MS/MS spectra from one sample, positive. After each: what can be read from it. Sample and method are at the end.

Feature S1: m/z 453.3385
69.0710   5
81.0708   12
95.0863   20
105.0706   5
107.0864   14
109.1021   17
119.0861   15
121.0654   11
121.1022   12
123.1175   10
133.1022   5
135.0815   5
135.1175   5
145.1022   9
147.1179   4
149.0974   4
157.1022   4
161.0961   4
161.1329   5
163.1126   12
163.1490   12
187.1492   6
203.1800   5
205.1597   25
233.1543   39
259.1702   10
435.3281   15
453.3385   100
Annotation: Main product ions: 233.1543 C15H21O2+, 205.1597 C14H21O+. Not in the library, but it fragments like a known compound (CC(=CCCC(C)C1CCC2(C)C3=CCC4C(C)(C)C(=O)CCC4(C)C3CCC12C)C(=O)O) offset by -2.0157 = -H2. So [M+H]+ of C30H44O3. Treat the relationship as a lead only. RT 319 s.

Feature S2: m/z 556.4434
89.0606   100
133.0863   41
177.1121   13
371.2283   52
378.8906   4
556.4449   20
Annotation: Assigned ions: 371.2283 C16H35O9+, 177.1121 C8H17O4+, 133.0863 C6H13O3+, 89.0606 C4H9O2+. Likely formula C28H58O9 ([M+NH4]+, ion C28H62NO9+). Class: Organooxygen compounds. Confidence 0.98. RT 321 s.
Structure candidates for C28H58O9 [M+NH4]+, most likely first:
Octaethylene glycol monododecyl ether, CCCCCCCCCCCCOCCOCCOCCOCCOCCOCCOCCOCCO: 0.54
other: 0.46

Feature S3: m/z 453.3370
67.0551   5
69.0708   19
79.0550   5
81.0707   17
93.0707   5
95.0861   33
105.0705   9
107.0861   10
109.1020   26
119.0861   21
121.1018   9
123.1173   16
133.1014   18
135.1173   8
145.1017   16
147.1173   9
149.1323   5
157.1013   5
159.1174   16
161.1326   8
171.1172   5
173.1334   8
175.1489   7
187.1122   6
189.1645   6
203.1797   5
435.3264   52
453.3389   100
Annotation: Fragments: 435.3264 C30H43O2+, 119.0861 C9H11+, 109.1020 C8H13+, 95.0861 C7H11+. The ion is C30H45O3+. Confidence 1.00. RT 313 s.

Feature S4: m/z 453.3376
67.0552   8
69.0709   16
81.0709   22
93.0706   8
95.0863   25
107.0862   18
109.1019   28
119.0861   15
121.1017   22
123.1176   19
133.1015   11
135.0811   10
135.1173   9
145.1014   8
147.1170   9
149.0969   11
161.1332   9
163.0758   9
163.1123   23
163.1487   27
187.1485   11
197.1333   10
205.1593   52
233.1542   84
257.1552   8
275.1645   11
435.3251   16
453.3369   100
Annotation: Assigned ions: 233.1542 C15H21O2+, 205.1593 C14H21O+, 163.1487 C12H19+, 163.1123 C11H15O+, 109.1019 C8H13+, 95.0863 C7H11+. The ion is C30H45O3+. Class: Prenol lipids. Confidence 0.99. RT 321 s.

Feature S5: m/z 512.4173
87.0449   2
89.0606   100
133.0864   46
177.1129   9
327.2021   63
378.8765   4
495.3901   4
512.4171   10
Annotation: Peaks explained: 327.2021 C14H31O8+, 177.1129 C8H17O4+, 133.0864 C6H13O3+, 89.0606 C4H9O2+. Likely formula C26H54O8 ([M+NH4]+, ion C26H58NO8+). Class: Organooxygen compounds. Confidence 0.96. RT 321 s.
Structure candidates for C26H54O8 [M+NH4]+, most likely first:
Dodecylheptaglycol, CCCCCCCCCCCCOCCOCCOCCOCCOCCOCCOCCO: 0.30
CCCCCCCCCCC(C)OCCOCCOCCOCCOCCOCCOCCO (in silico): 0.05
other: 0.65

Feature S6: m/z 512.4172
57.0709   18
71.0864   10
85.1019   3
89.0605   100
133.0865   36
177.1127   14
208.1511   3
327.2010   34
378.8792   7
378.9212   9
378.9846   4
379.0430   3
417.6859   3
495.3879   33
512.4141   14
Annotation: Fragment formulas: 133.0865 C6H13O3+, 89.0605 C4H9O2+. Likely formula C26H54O8 ([M+NH4]+, ion C26H58NO8+). Class: Organooxygen compounds. Confidence 0.92. RT 328 s.
Structure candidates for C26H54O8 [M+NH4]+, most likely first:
Dodecylheptaglycol, CCCCCCCCCCCCOCCOCCOCCOCCOCCOCCOCCO: 0.30
CCCCCCCCCCC(C)OCCOCCOCCOCCOCCOCCOCCO (in silico): 0.05
other: 0.65

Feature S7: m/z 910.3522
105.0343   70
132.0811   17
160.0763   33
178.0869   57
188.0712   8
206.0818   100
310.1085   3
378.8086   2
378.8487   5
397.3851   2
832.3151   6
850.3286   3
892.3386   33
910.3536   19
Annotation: No annotation. RT 318 s.

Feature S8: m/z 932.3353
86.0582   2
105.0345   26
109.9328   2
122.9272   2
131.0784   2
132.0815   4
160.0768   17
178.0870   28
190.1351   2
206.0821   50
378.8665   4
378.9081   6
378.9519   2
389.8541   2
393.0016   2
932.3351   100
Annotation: No confident match or formula. RT 318 s.

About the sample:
Sample origin: Euonymus indicus
MS platform: Q Exactive
Extract: ethyl acetate (100%)
Method: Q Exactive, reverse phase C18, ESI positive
Material: leaves
Title: sdiv ecometabolomics toydataset
